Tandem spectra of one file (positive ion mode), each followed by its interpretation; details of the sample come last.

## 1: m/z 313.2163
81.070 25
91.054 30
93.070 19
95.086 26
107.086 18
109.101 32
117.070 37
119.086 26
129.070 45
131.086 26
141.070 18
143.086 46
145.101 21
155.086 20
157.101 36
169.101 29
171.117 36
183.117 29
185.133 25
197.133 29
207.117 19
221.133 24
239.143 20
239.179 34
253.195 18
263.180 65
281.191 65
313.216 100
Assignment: Ion formula C21H29O2+; adduct and structure open. It comes off at 576 s.
Assigned peaks: 313.216: precursor; 281.191: C20H25O+; 263.180: C20H23+; 253.195: C19H25+; 239.179: C18H23+; 239.143: C17H19O+; 197.133: C15H17+; 185.133: C14H17+; 183.117: C14H15+; 171.117: C13H15+; 169.101: C13H13+; 157.101: C12H13+; 155.086: C12H11+; 145.101: C11H13+; 143.086: C11H11+; 141.070: C11H9+; 131.086: C10H11+; 129.070: C10H9+; 119.086: C9H11+; 117.070: C9H9+; 109.101: C8H13+; 107.086: C8H11+; 95.086: C7H11+; 93.070: C7H9+; 91.054: C7H7+; 81.070: C6H9+

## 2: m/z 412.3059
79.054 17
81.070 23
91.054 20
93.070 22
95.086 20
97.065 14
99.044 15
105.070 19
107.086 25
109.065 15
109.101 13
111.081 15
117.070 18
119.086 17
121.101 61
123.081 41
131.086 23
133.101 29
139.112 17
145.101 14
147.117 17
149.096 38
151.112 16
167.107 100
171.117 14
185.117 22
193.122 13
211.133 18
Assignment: Ion formula C23H42NO5+; adduct and structure open. It comes off at 577 s.
Assigned peaks: 211.133: C12H19O3+; 193.122: C12H17O2+; 185.117: C10H17O3+; 171.117: C13H15+; 167.107: C10H15O2+; 151.112: C10H15O+; 149.096: C10H13O+; 147.117: C11H15+; 145.101: C11H13+; 139.112: C9H15O+; 131.086: C10H11+; 119.086: C9H11+; 117.070: C9H9+; 111.081: C7H11O+; 109.101: C8H13+; 109.065: C7H9O+; 107.086: C8H11+; 105.070: C8H9+; 99.044: C5H7O2+; 97.065: C6H9O+; 95.086: C7H11+; 93.070: C7H9+; 91.054: C7H7+; 81.070: C6H9+; 79.054: C6H7+

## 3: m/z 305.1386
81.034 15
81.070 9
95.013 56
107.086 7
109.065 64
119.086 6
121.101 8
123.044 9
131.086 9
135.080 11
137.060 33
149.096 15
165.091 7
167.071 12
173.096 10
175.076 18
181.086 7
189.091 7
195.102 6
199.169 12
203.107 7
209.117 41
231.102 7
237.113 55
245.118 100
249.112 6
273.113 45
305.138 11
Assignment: Tentative composition C17H21O5+. It comes off at 579 s.
Assigned peaks: 305.138: precursor; 273.113: C16H17O4+; 249.112: C14H17O4+; 245.118: C15H17O3+; 237.113: C13H17O4+; 231.102: C14H15O3+; 209.117: C12H17O3+; 203.107: C13H15O2+; 195.102: C11H15O3+; 189.091: C12H13O2+; 181.086: C10H13O3+; 175.076: C11H11O2+; 173.096: C12H13O+; 167.071: C9H11O3+; 165.091: C10H13O2+; 149.096: C10H13O+; 137.060: C8H9O2+; 135.080: C9H11O+; 131.086: C10H11+; 123.044: C7H7O2+; 119.086: C9H11+; 109.065: C7H9O+; 107.086: C8H11+; 95.013: C5H3O2+; 81.070: C6H9+; 81.034: C5H5O+
Chance of each structure: Matricarin, CC(=O)OC1CC(C)=C2C(=O)C=C(C)C2C2OC(=O)C(C)C12 as [M+H]+ 0.19; Tulipinolide diepoxide, C=C1C(=O)OC2C1C(OC(C)=O)CC1(C)OC1CCC1(C)OC21 as [M+H-H2O]+ 0.07; not listed 0.74

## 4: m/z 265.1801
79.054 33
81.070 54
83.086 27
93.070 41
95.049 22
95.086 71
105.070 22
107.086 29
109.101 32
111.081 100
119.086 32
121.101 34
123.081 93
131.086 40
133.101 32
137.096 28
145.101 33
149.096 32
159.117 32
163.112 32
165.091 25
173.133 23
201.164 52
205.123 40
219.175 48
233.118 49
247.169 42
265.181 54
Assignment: Ion formula C16H25O3+; adduct and structure open. It comes off at 582 s.
Assigned peaks: 265.181: precursor; 247.169: C16H23O2+; 219.175: C15H23O+; 205.123: C13H17O2+; 201.164: C15H21+; 173.133: C13H17+; 165.091: C10H13O2+; 163.112: C11H15O+; 159.117: C12H15+; 149.096: C10H13O+; 145.101: C11H13+; 137.096: C9H13O+; 131.086: C10H11+; 119.086: C9H11+; 111.081: C7H11O+; 109.101: C8H13+; 107.086: C8H11+; 105.070: C8H9+; 95.086: C7H11+; 95.049: C6H7O+; 93.070: C7H9+; 83.086: C6H11+; 81.070: C6H9+; 79.054: C6H7+

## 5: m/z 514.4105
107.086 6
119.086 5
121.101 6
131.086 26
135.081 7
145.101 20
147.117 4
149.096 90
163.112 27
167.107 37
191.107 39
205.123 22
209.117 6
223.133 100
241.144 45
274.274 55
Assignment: Ion formula C29H56NO6+; adduct and structure open. It comes off at 582 s.
Assigned peaks: 274.274: C16H36NO2+; 241.144: C13H21O4+; 223.133: C13H19O3+; 209.117: C12H17O3+; 205.123: C13H17O2+; 191.107: C12H15O2+; 167.107: C10H15O2+; 163.112: C11H15O+; 149.096: C10H13O+; 147.117: C11H15+; 145.101: C11H13+; 135.081: C9H11O+; 131.086: C10H11+; 119.086: C9H11+; 107.086: C8H11+

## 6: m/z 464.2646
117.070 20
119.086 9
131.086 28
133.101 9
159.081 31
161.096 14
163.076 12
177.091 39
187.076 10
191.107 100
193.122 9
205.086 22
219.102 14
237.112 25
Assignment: C25H38NO7+; most likely C25H34O7 as [M+NH4]+. No structure assigned. It comes off at 582 s.
Assigned peaks: 237.112: C13H17O4+; 219.102: C13H15O3+; 205.086: C12H13O3+; 193.122: C12H17O2+; 191.107: C12H15O2+; 187.076: C12H11O2+; 177.091: C11H13O2+; 163.076: C10H11O2+; 161.096: C11H13O+; 159.081: C11H11O+; 131.086: C10H11+; 119.086: C9H11+; 117.070: C9H9+

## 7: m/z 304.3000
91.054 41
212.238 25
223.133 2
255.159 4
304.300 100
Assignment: Benzododecinium, CCCCCCCCCCCC[N+](C)(C)Cc1ccccc1 or a close isomer (C21H38N, [M]+). It comes off at 584 s.
Assigned peaks: 304.300: precursor; 212.238: C14H30N+; 91.054: C7H7+
Chance of each structure for C21H38N [M]+: Benzododecinium, CCCCCCCCCCCC[N+](C)(C)Cc1ccccc1 0.97; not listed 0.03

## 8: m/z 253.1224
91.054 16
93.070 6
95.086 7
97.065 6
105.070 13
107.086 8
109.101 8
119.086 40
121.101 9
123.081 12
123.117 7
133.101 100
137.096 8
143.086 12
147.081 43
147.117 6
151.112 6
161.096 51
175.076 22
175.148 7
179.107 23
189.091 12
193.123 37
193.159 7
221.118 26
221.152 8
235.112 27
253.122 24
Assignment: C17H17O2+; most likely C17H16O2 as [M+H]+. No structure assigned. It comes off at 584 s.
Assigned peaks: 253.122: precursor; 235.112: C17H15O+; 189.091: C12H13O2+; 175.076: C11H11O2+; 161.096: C11H13O+; 147.081: C10H11O+; 143.086: C11H11+; 137.096: C9H13O+; 119.086: C9H11+; 107.086: C8H11+; 105.070: C8H9+; 97.065: C6H9O+; 95.086: C7H11+; 93.070: C7H9+; 91.054: C7H7+

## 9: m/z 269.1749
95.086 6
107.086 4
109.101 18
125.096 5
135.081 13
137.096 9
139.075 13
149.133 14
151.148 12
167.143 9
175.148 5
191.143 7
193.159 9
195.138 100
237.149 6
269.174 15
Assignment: C15H25O4+; most likely C15H24O4 as [M+H]+. No structure assigned. It comes off at 585 s.
Assigned peaks: 269.174: precursor; 237.149: C14H21O3+; 195.138: C12H19O2+; 193.159: C13H21O+; 191.143: C13H19O+; 175.148: C13H19+; 167.143: C11H19O+; 151.148: C11H19+; 149.133: C11H17+; 139.075: C8H11O2+; 137.096: C9H13O+; 135.081: C9H11O+; 125.096: C8H13O+; 109.101: C8H13+; 107.086: C8H11+; 95.086: C7H11+

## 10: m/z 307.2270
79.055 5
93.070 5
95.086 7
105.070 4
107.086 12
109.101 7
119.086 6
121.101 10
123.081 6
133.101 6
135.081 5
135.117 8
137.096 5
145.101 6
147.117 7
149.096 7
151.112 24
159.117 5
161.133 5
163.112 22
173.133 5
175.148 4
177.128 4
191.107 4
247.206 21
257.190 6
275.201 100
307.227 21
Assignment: C19H31O3+; most likely C19H30O3 as [M+H]+. No structure assigned. It comes off at 585 s.
Assigned peaks: 307.227: precursor; 275.201: C18H27O2+; 257.190: C18H25O+; 247.206: C17H27O+; 191.107: C12H15O2+; 177.128: C12H17O+; 175.148: C13H19+; 173.133: C13H17+; 163.112: C11H15O+; 161.133: C12H17+; 159.117: C12H15+; 151.112: C10H15O+; 149.096: C10H13O+; 147.117: C11H15+; 145.101: C11H13+; 137.096: C9H13O+; 135.117: C10H15+; 135.081: C9H11O+; 119.086: C9H11+; 109.101: C8H13+; 107.086: C8H11+; 105.070: C8H9+; 95.086: C7H11+; 93.070: C7H9+; 79.055: C6H7+

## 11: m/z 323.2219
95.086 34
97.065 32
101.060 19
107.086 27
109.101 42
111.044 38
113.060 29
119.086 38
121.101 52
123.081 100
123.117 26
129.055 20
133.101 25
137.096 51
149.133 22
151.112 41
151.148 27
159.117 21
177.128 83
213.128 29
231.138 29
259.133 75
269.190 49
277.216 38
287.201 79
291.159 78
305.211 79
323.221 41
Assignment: Ion formula C19H31O4+; adduct and structure open. It comes off at 586 s.
Assigned peaks: 323.221: precursor; 305.211: C19H29O3+; 287.201: C19H27O2+; 277.216: C18H29O2+; 269.190: C19H25O+; 177.128: C12H17O+; 159.117: C12H15+; 151.148: C11H19+; 151.112: C10H15O+; 149.133: C11H17+; 137.096: C9H13O+; 129.055: C6H9O3+; 123.117: C9H15+; 119.086: C9H11+; 113.060: C6H9O2+; 111.044: C6H7O2+; 109.101: C8H13+; 107.086: C8H11+; 101.060: C5H9O2+; 97.065: C6H9O+; 95.086: C7H11+

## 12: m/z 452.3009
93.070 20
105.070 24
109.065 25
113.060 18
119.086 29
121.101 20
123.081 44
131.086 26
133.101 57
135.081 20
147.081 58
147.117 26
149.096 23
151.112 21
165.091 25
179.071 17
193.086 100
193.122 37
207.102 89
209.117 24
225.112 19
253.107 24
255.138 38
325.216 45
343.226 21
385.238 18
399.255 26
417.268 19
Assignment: C25H42NO6+; most likely C25H38O6 as [M+NH4]+. No structure assigned. It comes off at 587 s.
Assigned peaks: 385.238: C24H33O4+; 343.226: C22H31O3+; 325.216: C22H29O2+; 253.107: C13H17O5+; 225.112: C12H17O4+; 209.117: C12H17O3+; 207.102: C12H15O3+; 193.122: C12H17O2+; 193.086: C11H13O3+; 179.071: C10H11O3+; 165.091: C10H13O2+; 151.112: C10H15O+; 149.096: C10H13O+; 147.117: C11H15+; 147.081: C10H11O+; 135.081: C9H11O+; 131.086: C10H11+; 119.086: C9H11+; 113.060: C6H9O2+; 109.065: C7H9O+; 105.070: C8H9+; 93.070: C7H9+

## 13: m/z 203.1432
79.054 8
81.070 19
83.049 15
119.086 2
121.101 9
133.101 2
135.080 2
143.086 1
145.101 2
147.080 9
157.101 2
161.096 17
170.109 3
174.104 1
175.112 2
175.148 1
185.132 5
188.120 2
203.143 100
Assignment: Ion formula C14H19O+; adduct and structure open. It comes off at 587 s.
Assigned peaks: 203.143: precursor; 185.132: C14H17+; 175.148: C13H19+; 175.112: C12H15O+; 170.109: C13H14+•; 161.096: C11H13O+; 157.101: C12H13+; 147.080: C10H11O+; 145.101: C11H13+; 143.086: C11H11+; 135.080: C9H11O+; 119.086: C9H11+; 83.049: C5H7O+; 81.070: C6H9+; 79.054: C6H7+

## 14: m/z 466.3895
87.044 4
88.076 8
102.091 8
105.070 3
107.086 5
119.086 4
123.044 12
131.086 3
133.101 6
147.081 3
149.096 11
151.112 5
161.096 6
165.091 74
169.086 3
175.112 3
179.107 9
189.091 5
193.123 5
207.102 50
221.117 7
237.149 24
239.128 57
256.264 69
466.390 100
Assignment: Tentative composition C28H52NO4+. It comes off at 588 s.
Assigned peaks: 466.390: precursor; 256.264: C16H34NO+; 239.128: C13H19O4+; 237.149: C14H21O3+; 221.117: C13H17O3+; 207.102: C12H15O3+; 193.123: C12H17O2+; 189.091: C12H13O2+; 179.107: C11H15O2+; 175.112: C12H15O+; 169.086: C9H13O3+; 165.091: C10H13O2+; 161.096: C11H13O+; 151.112: C10H15O+; 149.096: C10H13O+; 147.081: C10H11O+; 131.086: C10H11+; 123.044: C7H7O2+; 119.086: C9H11+; 107.086: C8H11+; 105.070: C8H9+; 102.091: C5H12NO+; 88.076: C4H10NO+; 87.044: C4H7O2+

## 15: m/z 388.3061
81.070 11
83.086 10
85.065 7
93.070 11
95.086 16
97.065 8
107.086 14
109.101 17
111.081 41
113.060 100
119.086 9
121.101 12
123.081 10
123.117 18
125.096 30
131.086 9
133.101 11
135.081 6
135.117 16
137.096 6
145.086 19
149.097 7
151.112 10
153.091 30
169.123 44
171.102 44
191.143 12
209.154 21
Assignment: Tentative composition C21H42NO5+. It comes off at 589 s.
Assigned peaks: 209.154: C13H21O2+; 191.143: C13H19O+; 171.102: C9H15O3+; 169.123: C10H17O2+; 153.091: C9H13O2+; 151.112: C10H15O+; 149.097: C10H13O+; 145.086: C7H13O3+; 137.096: C9H13O+; 135.117: C10H15+; 135.081: C9H11O+; 131.086: C10H11+; 125.096: C8H13O+; 123.117: C9H15+; 119.086: C9H11+; 113.060: C6H9O2+; 111.081: C7H11O+; 109.101: C8H13+; 107.086: C8H11+; 97.065: C6H9O+; 95.086: C7H11+; 93.070: C7H9+; 85.065: C5H9O+; 83.086: C6H11+; 81.070: C6H9+

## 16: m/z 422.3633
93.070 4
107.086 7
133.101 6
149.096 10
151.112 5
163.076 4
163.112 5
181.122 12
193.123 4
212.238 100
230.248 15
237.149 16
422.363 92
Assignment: Tentative composition C26H48NO3+. It comes off at 589 s.
Assigned peaks: 422.363: precursor; 237.149: C14H21O3+; 230.248: C14H32NO+; 212.238: C14H30N+; 193.123: C12H17O2+; 181.122: C11H17O2+; 163.112: C11H15O+; 163.076: C10H11O2+; 151.112: C10H15O+; 149.096: C10H13O+; 107.086: C8H11+; 93.070: C7H9+

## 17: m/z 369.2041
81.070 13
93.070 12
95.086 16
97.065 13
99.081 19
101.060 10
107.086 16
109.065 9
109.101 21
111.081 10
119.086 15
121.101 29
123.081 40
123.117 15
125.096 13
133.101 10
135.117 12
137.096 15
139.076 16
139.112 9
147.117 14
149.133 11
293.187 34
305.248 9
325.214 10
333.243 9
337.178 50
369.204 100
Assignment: Ion formula C21H30NaO4+; adduct and structure open. Another ion of the same compound would help confirm this. It comes off at 590 s.
Assigned peaks: 369.204: precursor; 337.178: C20H26NaO3+; 325.214: C20H30NaO2+; 293.187: C19H26NaO+; 149.133: C11H17+; 147.117: C11H15+; 139.112: C9H15O+; 139.076: C8H11O2+; 137.096: C9H13O+; 135.117: C10H15+; 125.096: C8H13O+; 123.117: C9H15+; 119.086: C9H11+; 111.081: C7H11O+; 109.101: C8H13+; 109.065: C7H9O+; 107.086: C8H11+; 101.060: C5H9O2+; 99.081: C6H11O+; 97.065: C6H9O+; 95.086: C7H11+; 93.070: C7H9+; 81.070: C6H9+

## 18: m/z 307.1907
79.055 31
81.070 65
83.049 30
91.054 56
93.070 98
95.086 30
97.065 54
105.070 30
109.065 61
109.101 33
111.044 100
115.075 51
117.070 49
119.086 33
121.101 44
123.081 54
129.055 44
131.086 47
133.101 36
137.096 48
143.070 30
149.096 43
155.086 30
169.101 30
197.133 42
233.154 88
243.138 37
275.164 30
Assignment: Ion formula C18H27O4+; adduct and structure open. It comes off at 590 s.
Assigned peaks: 275.164: C17H23O3+; 243.138: C16H19O2+; 233.154: C15H21O2+; 197.133: C15H17+; 155.086: C12H11+; 149.096: C10H13O+; 143.070: C7H11O3+; 137.096: C9H13O+; 131.086: C10H11+; 129.055: C6H9O3+; 119.086: C9H11+; 117.070: C9H9+; 115.075: C6H11O2+; 111.044: C6H7O2+; 109.101: C8H13+; 109.065: C7H9O+; 105.070: C8H9+; 97.065: C6H9O+; 95.086: C7H11+; 93.070: C7H9+; 91.054: C7H7+; 83.049: C5H7O+; 81.070: C6H9+; 79.055: C6H7+

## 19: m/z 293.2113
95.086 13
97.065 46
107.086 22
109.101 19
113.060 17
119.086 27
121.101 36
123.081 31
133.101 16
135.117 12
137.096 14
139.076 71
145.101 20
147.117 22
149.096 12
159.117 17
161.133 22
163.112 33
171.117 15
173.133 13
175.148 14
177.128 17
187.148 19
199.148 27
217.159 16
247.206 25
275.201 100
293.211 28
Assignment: Ion formula C18H29O3+; adduct and structure open. It comes off at 590 s.
Assigned peaks: 293.211: precursor; 275.201: C18H27O2+; 247.206: C17H27O+; 217.159: C15H21O+; 199.148: C15H19+; 187.148: C14H19+; 177.128: C12H17O+; 175.148: C13H19+; 173.133: C13H17+; 163.112: C11H15O+; 161.133: C12H17+; 159.117: C12H15+; 149.096: C10H13O+; 147.117: C11H15+; 145.101: C11H13+; 139.076: C8H11O2+; 137.096: C9H13O+; 135.117: C10H15+; 119.086: C9H11+; 113.060: C6H9O2+; 109.101: C8H13+; 107.086: C8H11+; 97.065: C6H9O+; 95.086: C7H11+

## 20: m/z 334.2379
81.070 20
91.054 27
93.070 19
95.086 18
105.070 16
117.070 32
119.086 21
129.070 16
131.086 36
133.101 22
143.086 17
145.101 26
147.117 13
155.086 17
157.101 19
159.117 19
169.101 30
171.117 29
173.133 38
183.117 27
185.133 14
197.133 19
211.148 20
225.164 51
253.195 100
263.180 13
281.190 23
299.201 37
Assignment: C20H32NO3+; most likely C20H28O3 as [M+NH4]+. No structure assigned. It comes off at 591 s.
Assigned peaks: 299.201: C20H27O2+; 281.190: C20H25O+; 263.180: C20H23+; 253.195: C19H25+; 225.164: C17H21+; 185.133: C14H17+; 183.117: C14H15+; 173.133: C13H17+; 171.117: C13H15+; 169.101: C13H13+; 159.117: C12H15+; 157.101: C12H13+; 155.086: C12H11+; 147.117: C11H15+; 145.101: C11H13+; 143.086: C11H11+; 131.086: C10H11+; 129.070: C10H9+; 119.086: C9H11+; 117.070: C9H9+; 105.070: C8H9+; 95.086: C7H11+; 93.070: C7H9+; 91.054: C7H7+; 81.070: C6H9+

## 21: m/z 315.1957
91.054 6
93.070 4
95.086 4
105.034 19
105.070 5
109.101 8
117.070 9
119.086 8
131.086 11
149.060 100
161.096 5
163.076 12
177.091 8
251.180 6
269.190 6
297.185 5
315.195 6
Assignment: Ion formula C20H27O3+; adduct and structure open. It comes off at 591 s.
Assigned peaks: 315.195: precursor; 297.185: C20H25O2+; 269.190: C19H25O+; 251.180: C19H23+; 177.091: C11H13O2+; 163.076: C10H11O2+; 161.096: C11H13O+; 149.060: C9H9O2+; 131.086: C10H11+; 119.086: C9H11+; 117.070: C9H9+; 109.101: C8H13+; 105.070: C8H9+; 105.034: C7H5O+; 95.086: C7H11+; 93.070: C7H9+; 91.054: C7H7+

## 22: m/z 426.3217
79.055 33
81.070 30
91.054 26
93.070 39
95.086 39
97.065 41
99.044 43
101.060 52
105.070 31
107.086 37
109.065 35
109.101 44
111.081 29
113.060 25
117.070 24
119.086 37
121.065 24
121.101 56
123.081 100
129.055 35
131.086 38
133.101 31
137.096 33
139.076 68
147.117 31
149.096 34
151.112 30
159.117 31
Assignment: C24H44NO5+; most likely C24H40O5 as [M+NH4]+. No structure assigned. It comes off at 592 s.
Assigned peaks: 159.117: C12H15+; 151.112: C10H15O+; 149.096: C10H13O+; 147.117: C11H15+; 139.076: C8H11O2+; 137.096: C9H13O+; 131.086: C10H11+; 129.055: C6H9O3+; 121.065: C8H9O+; 119.086: C9H11+; 117.070: C9H9+; 113.060: C6H9O2+; 111.081: C7H11O+; 109.101: C8H13+; 109.065: C7H9O+; 107.086: C8H11+; 105.070: C8H9+; 101.060: C5H9O2+; 99.044: C5H7O2+; 97.065: C6H9O+; 95.086: C7H11+; 93.070: C7H9+; 91.054: C7H7+; 81.070: C6H9+; 79.055: C6H7+

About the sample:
Species: Pseudo-nitzschia cuspidata
Acquired on: Q Exactive
Sample: treatment: jasmonic acid; method: Q Exactive
Project: 220420 PcuspJA EnvMetabOrbi
Keywords: Ocean
Repository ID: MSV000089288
